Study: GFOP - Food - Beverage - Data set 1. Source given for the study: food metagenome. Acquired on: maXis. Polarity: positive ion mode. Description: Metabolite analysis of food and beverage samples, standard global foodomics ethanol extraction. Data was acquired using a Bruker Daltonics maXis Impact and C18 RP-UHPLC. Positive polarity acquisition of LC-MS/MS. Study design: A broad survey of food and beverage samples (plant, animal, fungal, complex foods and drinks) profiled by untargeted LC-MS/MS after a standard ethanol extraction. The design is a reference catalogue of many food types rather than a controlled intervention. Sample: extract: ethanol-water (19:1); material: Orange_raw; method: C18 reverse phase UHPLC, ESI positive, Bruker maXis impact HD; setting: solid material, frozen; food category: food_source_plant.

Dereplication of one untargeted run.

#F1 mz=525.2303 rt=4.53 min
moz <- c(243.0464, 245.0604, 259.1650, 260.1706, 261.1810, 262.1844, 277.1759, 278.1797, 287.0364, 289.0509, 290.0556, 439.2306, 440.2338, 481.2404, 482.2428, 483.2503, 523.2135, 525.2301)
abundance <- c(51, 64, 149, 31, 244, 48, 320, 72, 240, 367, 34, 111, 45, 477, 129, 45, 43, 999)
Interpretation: Ion C24H38NaO11+, likely [M+Na]+ of C24H38O11; structure open. Estimated probability 0.94.
Peak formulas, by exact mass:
525.2301: precursor
481.2404: C23H38NaO9+
289.0509: C9H14NaO9+
259.1650: C15H24NaO2+
245.0604: C8H14NaO7+

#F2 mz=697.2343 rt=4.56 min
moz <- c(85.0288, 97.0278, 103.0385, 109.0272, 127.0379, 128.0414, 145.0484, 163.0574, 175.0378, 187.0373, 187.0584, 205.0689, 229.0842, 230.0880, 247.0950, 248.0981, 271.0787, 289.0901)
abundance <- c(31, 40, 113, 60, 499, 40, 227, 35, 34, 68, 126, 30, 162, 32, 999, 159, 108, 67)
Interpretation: The ion is C32H41O17+. Estimated probability 0.98.
Peak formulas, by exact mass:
289.0901: C12H17O8+
271.0787: C12H15O7+
247.0950: C14H15O4+
229.0842: C14H13O3+
187.0584: C8H11O5+
187.0373: C11H7O3+
145.0484: C6H9O4+
127.0379: C6H7O3+
109.0272: C6H5O2+
103.0385: C4H7O3+
97.0278: C5H5O2+

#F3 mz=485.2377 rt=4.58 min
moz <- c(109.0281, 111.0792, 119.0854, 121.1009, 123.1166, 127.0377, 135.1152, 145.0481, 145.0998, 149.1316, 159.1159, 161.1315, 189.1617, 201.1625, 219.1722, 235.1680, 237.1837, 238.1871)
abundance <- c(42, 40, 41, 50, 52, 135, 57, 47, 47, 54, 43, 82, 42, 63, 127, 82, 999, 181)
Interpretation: The ion is C24H37O10+. Estimated probability 0.99.
Peak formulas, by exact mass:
237.1837: C15H25O2+
235.1680: C15H23O2+
219.1722: C15H23O+
201.1625: C15H21+
189.1617: C14H21+
161.1315: C12H17+
159.1159: C12H15+
149.1316: C11H17+
145.0998: C11H13+
145.0481: C6H9O4+
135.1152: C10H15+
127.0377: C6H7O3+
123.1166: C9H15+
121.1009: C9H13+
119.0854: C9H11+
109.0281: C6H5O2+

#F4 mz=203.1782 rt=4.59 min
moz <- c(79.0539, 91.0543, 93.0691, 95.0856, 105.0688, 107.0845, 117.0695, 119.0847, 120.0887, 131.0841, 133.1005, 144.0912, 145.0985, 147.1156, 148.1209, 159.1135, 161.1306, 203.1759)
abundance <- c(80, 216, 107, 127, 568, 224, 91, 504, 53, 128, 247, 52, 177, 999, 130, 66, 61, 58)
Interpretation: The ion is C15H23+. Estimated probability 1.00.
Peak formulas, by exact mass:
203.1759: precursor
161.1306: C12H17+
147.1156: C11H15+
133.1005: C10H13+
131.0841: C10H11+
119.0847: C9H11+
117.0695: C9H9+
107.0845: C8H11+
105.0688: C8H9+
95.0856: C7H11+
93.0691: C7H9+
91.0543: C7H7+
79.0539: C6H7+

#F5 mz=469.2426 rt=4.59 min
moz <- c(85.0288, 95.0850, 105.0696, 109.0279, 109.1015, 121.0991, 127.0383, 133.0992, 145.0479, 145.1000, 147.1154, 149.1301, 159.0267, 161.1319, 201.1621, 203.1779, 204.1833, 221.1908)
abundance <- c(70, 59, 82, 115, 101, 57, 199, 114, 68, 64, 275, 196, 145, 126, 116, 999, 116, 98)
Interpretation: The ion is C24H37O9+. Estimated probability 0.99.
Peak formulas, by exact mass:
203.1779: C15H23+
201.1621: C15H21+
161.1319: C12H17+
159.0267: C6H7O5+
149.1301: C11H17+
147.1154: C11H15+
145.1000: C11H13+
145.0479: C6H9O4+
133.0992: C10H13+
127.0383: C6H7O3+
121.0991: C9H13+
109.1015: C8H13+
109.0279: C6H5O2+
105.0696: C8H9+
95.0850: C7H11+
85.0288: C4H5O2+

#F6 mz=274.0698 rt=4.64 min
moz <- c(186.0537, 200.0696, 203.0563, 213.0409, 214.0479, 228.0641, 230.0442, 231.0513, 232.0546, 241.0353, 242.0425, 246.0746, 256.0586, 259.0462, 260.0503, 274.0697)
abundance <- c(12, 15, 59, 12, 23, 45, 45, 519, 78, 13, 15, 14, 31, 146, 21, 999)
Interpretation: Ion C14H12NO5+, likely [M+H]+ of C14H11NO5; structure open. Estimated probability 0.99.
Peak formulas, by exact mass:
274.0697: precursor
256.0586: C14H10NO4+
230.0442: C12H8NO4+
228.0641: C13H10NO3+
214.0479: C12H8NO3+

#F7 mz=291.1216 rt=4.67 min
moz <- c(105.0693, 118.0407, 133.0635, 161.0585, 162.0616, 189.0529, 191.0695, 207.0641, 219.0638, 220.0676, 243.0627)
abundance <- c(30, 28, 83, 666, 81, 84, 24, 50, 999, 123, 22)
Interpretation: Ion C16H19O5+, likely [M+H]+ of C16H18O5; structure open. Estimated probability 0.84.
Candidates, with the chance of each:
0.10 Isosibiricin, COc1cc(OC)c2ccc(=O)oc2c1CC(=O)C(C)C as [M+H]+
0.04 Sibiricin, COc1cc(OC)c2ccc(=O)oc2c1CC1OC1(C)C as [M+H]+
0.03 Isomexoticin, COc1cc(OC)c2ccc(=O)oc2c1CC(O)C(C)(C)O as [M+H-H2O]+
0.83 none of these
Peak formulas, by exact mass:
219.0638: C12H11O4+
207.0641: C11H11O4+
189.0529: C11H9O3+
161.0585: C10H9O2+
133.0635: C9H9O+

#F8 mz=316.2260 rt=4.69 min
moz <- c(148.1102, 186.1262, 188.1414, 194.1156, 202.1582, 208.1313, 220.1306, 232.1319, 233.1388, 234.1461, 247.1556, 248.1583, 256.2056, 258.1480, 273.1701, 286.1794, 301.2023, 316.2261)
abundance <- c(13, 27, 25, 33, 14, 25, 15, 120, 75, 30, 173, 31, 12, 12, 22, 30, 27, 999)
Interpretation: The ion is C20H30NO2+. Estimated probability 0.98.
Peak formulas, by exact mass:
316.2261: precursor
286.1794: C18H24NO2+
258.1480: C16H20NO2+
256.2056: C18H26N+
234.1461: C14H20NO2+
232.1319: C14H18NO2+
220.1306: C13H18NO2+
208.1313: C12H18NO2+
202.1582: C14H20N+
194.1156: C11H16NO2+
188.1414: C13H18N+
186.1262: C13H16N+
148.1102: C10H14N+

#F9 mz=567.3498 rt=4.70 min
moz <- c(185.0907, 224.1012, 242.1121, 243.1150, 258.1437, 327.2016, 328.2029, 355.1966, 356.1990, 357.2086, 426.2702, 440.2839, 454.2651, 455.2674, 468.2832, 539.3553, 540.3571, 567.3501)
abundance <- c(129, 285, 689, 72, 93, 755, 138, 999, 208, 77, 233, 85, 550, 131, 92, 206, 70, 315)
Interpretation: Ion C27H47N6O7+, likely [M+H]+ of C27H46N6O7; structure open. Estimated probability 1.00.
Candidates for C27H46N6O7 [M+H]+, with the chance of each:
0.09 Cyclo(glycylleucylvalylleucylprolylseryl), CC(C)CC1N=C(O)C(C(C)C)N=C(O)C(CC(C)C)N=C(O)CN=C(O)C(CO)N=C(O)C2CCCN2C1=O
0.06 CCC(C)C1NC(=O)CNC(=O)C(CO)NC(=O)C2CCCN2C(=O)C(C(C)CC)NC(=O)C(C(C)C)NC1=O (in silico)
0.85 none of these
Peak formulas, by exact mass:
567.3501: precursor
539.3553: C26H47N6O6+
355.1966: C16H27N4O5+
327.2016: C15H27N4O4+
258.1437: C11H20N3O4+
242.1121: C10H16N3O4+
224.1012: C10H14N3O3+
185.0907: C8H13N2O3+

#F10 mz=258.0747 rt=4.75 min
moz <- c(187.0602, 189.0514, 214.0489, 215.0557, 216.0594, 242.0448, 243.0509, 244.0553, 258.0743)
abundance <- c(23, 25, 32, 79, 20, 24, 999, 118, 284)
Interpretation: Ion C14H12NO4+, likely [M+H]+ of C14H11NO4; structure open. Estimated probability 0.90.

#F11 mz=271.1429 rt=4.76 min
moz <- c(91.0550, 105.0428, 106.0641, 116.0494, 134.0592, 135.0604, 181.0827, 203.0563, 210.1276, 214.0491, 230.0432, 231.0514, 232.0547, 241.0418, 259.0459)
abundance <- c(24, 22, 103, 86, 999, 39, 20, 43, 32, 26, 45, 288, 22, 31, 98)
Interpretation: Ion C16H19N2O2+, likely [M+H]+ of C16H18N2O2; structure open. Class: Benzene and substituted derivatives. Estimated probability 0.94.
Peak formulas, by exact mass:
134.0592: C8H8NO+
116.0494: C8H6N+
106.0641: C7H8N+

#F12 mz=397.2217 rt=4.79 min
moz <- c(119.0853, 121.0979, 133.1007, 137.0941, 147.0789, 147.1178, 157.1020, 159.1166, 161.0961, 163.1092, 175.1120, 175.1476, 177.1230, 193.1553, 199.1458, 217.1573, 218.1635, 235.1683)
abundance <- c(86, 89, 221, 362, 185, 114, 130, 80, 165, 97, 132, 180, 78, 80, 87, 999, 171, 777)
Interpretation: Ion formula probably C21H33O7+. Estimated probability 0.54.
Candidates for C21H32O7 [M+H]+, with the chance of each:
0.23 Isopetasoside, CC(C)=C1CC2(C)C(=CC1=O)CCC(OC1OC(CO)C(O)C(O)C1O)C2C
0.05 CC(=COC1OC(CO)C(O)C(O)C1O)C1CC2(C)C(=CC1=O)CCCC2C
0.72 none of these
Peak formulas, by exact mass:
235.1683: C15H23O2+
217.1573: C15H21O+
199.1458: C15H19+
175.1476: C13H19+
163.1092: C11H15O+
161.0961: C11H13O+
159.1166: C12H15+
147.0789: C10H11O+
137.0941: C9H13O+
133.1007: C10H13+
119.0853: C9H11+

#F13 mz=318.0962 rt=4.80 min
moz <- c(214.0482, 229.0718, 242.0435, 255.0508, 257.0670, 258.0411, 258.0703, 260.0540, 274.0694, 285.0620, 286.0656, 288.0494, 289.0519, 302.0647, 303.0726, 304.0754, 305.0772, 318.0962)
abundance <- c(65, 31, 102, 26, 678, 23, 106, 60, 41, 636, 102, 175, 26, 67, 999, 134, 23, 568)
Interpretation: Ion C16H16NO6+, likely [M+H]+ of C16H15NO6; structure open. Estimated probability 1.00.
Peak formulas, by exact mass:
318.0962: precursor
302.0647: C15H12NO6+
288.0494: C14H10NO6+
274.0694: C14H12NO5+
260.0540: C13H10NO5+
242.0435: C13H8NO4+
214.0482: C12H8NO3+

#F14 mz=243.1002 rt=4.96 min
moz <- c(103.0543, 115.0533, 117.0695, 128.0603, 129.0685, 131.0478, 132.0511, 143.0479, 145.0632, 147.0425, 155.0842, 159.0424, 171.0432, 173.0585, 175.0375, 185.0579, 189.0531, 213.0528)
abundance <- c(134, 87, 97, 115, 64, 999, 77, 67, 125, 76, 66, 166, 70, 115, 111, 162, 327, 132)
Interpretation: The ion is C15H15O3+. Estimated probability 1.00.
Peak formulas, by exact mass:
213.0528: C13H9O3+
189.0531: C11H9O3+
185.0579: C12H9O2+
175.0375: C10H7O3+
173.0585: C11H9O2+
171.0432: C11H7O2+
159.0424: C10H7O2+
155.0842: C12H11+
147.0425: C9H7O2+
145.0632: C10H9O+
143.0479: C10H7O+
131.0478: C9H7O+
129.0685: C10H9+
117.0695: C9H9+
115.0533: C9H7+
103.0543: C8H7+

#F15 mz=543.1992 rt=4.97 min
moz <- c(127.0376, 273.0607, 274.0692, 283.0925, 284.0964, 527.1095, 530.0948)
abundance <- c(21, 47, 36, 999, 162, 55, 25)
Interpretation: The ion is C30H32NaO8+. Class: Coumarins and derivatives. This ion alone may not settle the call. Estimated probability 0.92.
Peak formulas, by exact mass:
273.0607: C11H13O8+

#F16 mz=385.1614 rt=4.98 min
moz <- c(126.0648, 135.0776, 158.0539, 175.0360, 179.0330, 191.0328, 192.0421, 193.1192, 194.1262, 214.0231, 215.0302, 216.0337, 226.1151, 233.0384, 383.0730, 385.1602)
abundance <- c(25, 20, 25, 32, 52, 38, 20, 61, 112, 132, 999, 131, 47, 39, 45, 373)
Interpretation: Ion C20H26NaO6+, likely [M+Na]+ of C20H26O6; structure open. Estimated probability 0.97.
Candidates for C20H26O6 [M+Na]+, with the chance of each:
0.15 COc1c(OCC=C(C)CCC(O)C(C)(C)O)ccc2ccc(=O)oc12
0.05 COc1cc2ccc(=O)oc2cc1OCC=C(C)CCC(O)C(C)(C)O
0.04 COc1cc2ccc(=O)oc2cc1OCC=C(C)C(O)CCC(C)(C)O
0.76 none of these
Peak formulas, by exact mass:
385.1602: precursor
215.0302: C10H8NaO4+
193.1192: C10H18NaO2+
179.0330: C9H7O4+

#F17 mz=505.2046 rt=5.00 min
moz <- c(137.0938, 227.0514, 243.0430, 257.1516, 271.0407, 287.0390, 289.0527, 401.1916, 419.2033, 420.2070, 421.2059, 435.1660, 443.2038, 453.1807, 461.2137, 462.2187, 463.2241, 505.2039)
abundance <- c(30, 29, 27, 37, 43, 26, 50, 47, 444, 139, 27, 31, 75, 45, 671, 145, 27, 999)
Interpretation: Ion C24H34NaO10+, likely [M+Na]+ of C24H34O10; structure open. Estimated probability 0.96.
Peak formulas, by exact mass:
505.2039: precursor
461.2137: C23H34NaO8+
443.2038: C23H32NaO7+
227.0514: C8H12NaO6+

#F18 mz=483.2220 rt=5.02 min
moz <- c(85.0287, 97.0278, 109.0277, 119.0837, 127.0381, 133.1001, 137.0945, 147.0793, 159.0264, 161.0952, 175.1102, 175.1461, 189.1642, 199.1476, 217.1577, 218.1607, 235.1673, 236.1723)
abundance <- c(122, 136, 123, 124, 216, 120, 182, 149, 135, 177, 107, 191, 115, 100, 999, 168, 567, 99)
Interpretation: The ion is C24H35O10+. Estimated probability 0.97.
Peak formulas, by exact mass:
235.1673: C15H23O2+
217.1577: C15H21O+
199.1476: C15H19+
175.1461: C13H19+
175.1102: C12H15O+
161.0952: C11H13O+
159.0264: C6H7O5+
147.0793: C10H11O+
137.0945: C9H13O+
133.1001: C10H13+
127.0381: C6H7O3+
119.0837: C9H11+
109.0277: C6H5O2+
97.0278: C5H5O2+
85.0287: C4H5O2+

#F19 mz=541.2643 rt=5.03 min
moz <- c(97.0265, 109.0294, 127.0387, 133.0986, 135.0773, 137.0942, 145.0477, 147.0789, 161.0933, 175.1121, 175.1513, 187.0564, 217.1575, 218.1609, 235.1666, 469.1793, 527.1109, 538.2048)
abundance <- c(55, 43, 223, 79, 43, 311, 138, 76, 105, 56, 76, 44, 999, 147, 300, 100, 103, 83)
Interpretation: Ion C27H41O11+, likely [M+H]+ of C27H40O11; structure open. Estimated probability 0.97.
Candidates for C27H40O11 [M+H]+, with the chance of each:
0.07 CC1=CC(=O)C2C3C(C(C)(C)OC4OC(COC(=O)CC(C)(O)CC(=O)O)C(O)C(O)C4O)CCC2(C)C13 (in silico)
0.07 CC(C=CC1C(C)=CC(=O)CC1(C)C)=CCOC1OC(COC(=O)CC(C)(O)CC(=O)O)C(O)C(O)C1O (in silico)
0.86 none of these
Peak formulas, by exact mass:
235.1666: C15H23O2+
217.1575: C15H21O+
147.0789: C10H11O+
145.0477: C6H9O4+
137.0942: C9H13O+
127.0387: C6H7O3+
97.0265: C5H5O2+

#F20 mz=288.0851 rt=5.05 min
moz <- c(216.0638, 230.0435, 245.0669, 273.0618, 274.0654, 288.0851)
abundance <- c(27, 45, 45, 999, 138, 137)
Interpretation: Ion C15H14NO5+, likely [M+H]+ of C15H13NO5; structure open. Estimated probability 1.00.
Peak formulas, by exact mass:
288.0851: precursor
230.0435: C12H8NO4+

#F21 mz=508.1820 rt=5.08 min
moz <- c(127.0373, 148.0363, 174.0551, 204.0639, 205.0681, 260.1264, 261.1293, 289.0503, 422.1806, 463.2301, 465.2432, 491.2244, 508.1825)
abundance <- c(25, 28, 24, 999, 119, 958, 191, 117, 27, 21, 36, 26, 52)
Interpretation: No annotation.

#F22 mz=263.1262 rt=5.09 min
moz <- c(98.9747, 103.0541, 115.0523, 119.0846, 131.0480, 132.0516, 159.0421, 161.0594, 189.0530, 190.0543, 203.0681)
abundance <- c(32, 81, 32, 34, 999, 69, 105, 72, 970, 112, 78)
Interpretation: Ion C15H19O4+, likely [M+H]+ of C15H18O4; structure open. Estimated probability 1.00.
Candidates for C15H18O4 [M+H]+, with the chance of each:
0.10 Osthol, COc1ccc2ccc(=O)oc2c1CCC(C)(C)O
0.07 COc1ccc2ccc(=O)oc2c1CC(O)C(C)C (in silico)
0.83 none of these
Peak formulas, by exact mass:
203.0681: C12H11O3+
189.0530: C11H9O3+
161.0594: C10H9O2+
159.0421: C10H7O2+
131.0480: C9H7O+
103.0541: C8H7+

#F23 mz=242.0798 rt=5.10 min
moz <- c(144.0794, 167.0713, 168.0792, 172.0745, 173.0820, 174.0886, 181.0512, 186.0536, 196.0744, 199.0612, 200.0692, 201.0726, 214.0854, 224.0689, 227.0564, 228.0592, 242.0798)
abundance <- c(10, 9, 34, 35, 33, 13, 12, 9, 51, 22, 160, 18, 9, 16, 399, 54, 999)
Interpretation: Ion C14H12NO3+, likely [M+H]+ of C14H11NO3; structure open. Class: Quinolines and derivatives. Estimated probability 1.00.
Candidates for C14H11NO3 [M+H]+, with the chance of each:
0.49 1,3-dihydroxy-N-methylacridone, Cn1c2ccccc2c(=O)c2c(O)cc(O)cc21
0.06 3,8-dihydroxy-5-methylphenanthridin-6-one, Cn1c(=O)c2cc(O)ccc2c2ccc(O)cc21
0.05 1,3-dihydroxy-8-methyl-10H-acridin-9-one, Cc1cccc2[nH]c3cc(O)cc(O)c3c(=O)c12
0.40 none of these
Peak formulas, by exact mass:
242.0798: precursor
224.0689: C14H10NO2+
200.0692: C12H10NO2+
196.0744: C13H10NO+
172.0745: C11H10NO+
168.0792: C12H10N+

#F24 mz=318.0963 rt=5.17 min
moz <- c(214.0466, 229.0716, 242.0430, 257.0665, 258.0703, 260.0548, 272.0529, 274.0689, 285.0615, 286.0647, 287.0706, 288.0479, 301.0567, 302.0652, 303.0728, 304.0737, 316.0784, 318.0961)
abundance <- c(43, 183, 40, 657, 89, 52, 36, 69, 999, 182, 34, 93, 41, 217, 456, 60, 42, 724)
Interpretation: Ion C16H16NO6+, likely [M+H]+ of C16H15NO6; structure open. Estimated probability 0.99.
Peak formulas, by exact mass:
318.0961: precursor
302.0652: C15H12NO6+
288.0479: C14H10NO6+
274.0689: C14H12NO5+
260.0548: C13H10NO5+
214.0466: C12H8NO3+

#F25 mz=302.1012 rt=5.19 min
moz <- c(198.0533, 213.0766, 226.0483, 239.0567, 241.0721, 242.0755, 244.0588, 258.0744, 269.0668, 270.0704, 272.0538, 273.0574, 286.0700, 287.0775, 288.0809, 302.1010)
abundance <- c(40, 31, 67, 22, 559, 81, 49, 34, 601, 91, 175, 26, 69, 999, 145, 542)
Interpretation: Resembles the [M+H]+ spectrum of 2-hydroxy-1,3-dimethoxy-10-methylacridin-9-one (COc1cc2c(c(OC)c1O)c(=O)c1ccccc1n2C, m/z 286.1074); the precursor differs by +O. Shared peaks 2, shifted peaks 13. Formula C16H15NO5, [M+H]+. Suggests an extra oxygen (hydroxylated or oxidized form). Treat the relationship as a lead only.
Peak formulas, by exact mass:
302.1010: precursor
286.0700: C15H12NO5+
272.0538: C14H10NO5+
258.0744: C14H12NO4+
244.0588: C13H10NO4+
226.0483: C13H8NO3+
198.0533: C12H8NO2+

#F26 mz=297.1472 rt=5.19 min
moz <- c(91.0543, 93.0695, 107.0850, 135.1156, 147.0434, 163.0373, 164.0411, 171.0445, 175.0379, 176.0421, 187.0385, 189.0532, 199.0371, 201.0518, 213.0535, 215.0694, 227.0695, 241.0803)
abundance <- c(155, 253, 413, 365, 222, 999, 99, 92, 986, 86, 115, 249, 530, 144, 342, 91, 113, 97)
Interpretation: The ion is C19H21O3+. Class: Prenol lipids. Estimated probability 1.00.
Peak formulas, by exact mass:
227.0695: C14H11O3+
215.0694: C13H11O3+
213.0535: C13H9O3+
201.0518: C12H9O3+
199.0371: C12H7O3+
189.0532: C11H9O3+
187.0385: C11H7O3+
175.0379: C10H7O3+
163.0373: C9H7O3+
147.0434: C9H7O2+
135.1156: C10H15+
107.0850: C8H11+
93.0695: C7H9+
91.0543: C7H7+

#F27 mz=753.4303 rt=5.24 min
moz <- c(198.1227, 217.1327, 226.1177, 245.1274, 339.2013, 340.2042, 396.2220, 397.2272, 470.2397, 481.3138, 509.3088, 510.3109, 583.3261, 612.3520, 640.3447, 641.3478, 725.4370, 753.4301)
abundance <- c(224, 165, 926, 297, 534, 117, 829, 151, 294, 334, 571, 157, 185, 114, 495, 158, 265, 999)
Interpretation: Ion C38H57N8O8+, likely [M+H]+ of C38H56N8O8; structure open. Estimated probability 0.97.
Peak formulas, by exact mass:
753.4301: precursor
245.1274: C14H17N2O2+
226.1177: C10H16N3O3+
217.1327: C13H17N2O+
198.1227: C9H16N3O2+

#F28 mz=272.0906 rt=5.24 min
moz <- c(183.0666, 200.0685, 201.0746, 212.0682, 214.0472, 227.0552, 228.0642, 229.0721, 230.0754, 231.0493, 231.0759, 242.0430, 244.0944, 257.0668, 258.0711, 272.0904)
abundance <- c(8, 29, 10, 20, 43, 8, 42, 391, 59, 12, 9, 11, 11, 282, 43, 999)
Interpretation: Ion C15H14NO4+, likely [M+H]+ of C15H13NO4; structure open. Estimated probability 0.96.
Candidates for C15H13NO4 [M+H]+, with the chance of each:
0.10 6,8-dimethoxy-3-methyl-9H-carbazole-1,4-dione, COc1cc(OC)c2[nH]c3c(c2c1)C(=O)C(C)=CC3=O
0.07 5,7-dimethoxy-3-methyl-9H-carbazole-1,4-dione, COc1cc(OC)c2c3c([nH]c2c1)C(=O)C=C(C)C3=O
0.04 3,6-dimethoxy-2-methyl-9H-carbazole-1,4-dione, COC1=C(C)C(=O)c2[nH]c3ccc(OC)cc3c2C1=O
0.03 8-hydroxy-3,7-dimethoxy-4-methylindeno[1,2-b]pyridin-5-one, COc1cc2c(cc1O)-c1ncc(OC)c(C)c1C2=O
0.76 none of these
Peak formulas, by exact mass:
272.0904: precursor
228.0642: C13H10NO3+
214.0472: C12H8NO3+
212.0682: C13H10NO2+
200.0685: C12H10NO2+

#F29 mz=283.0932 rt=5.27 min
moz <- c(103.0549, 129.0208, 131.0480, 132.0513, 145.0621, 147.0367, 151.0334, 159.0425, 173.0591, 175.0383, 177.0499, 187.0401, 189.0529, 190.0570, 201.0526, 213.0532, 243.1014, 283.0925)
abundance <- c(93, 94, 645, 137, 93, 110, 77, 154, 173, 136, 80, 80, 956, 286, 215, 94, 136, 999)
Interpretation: Ion C15H16NaO4+, likely [M+Na]+ of C15H16O4; structure open. Estimated probability 0.96.
Candidates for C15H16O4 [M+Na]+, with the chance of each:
0.26 Meranzin, COc1ccc2ccc(=O)oc2c1CC1OC1(C)C
0.18 Auraptenol, C=C(C)C(O)Cc1c(OC)ccc2ccc(=O)oc12
0.07 Micromarin F, COc1ccc2ccc(=O)oc2c1CC=C(C)CO
0.04 8-(1-hydroxy-3-methylbut-2-en-2-yl)-7-methoxychromen-2-one, COc1ccc2ccc(=O)oc2c1C(CO)=C(C)C
0.45 none of these
Peak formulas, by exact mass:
283.0925: precursor
243.1014: C15H15O3+
213.0532: C13H9O3+
201.0526: C12H9O3+
189.0529: C11H9O3+
177.0499: C8H10NaO3+
175.0383: C10H7O3+
173.0591: C11H9O2+
159.0425: C10H7O2+
145.0621: C8H10NaO+
131.0480: C9H7O+
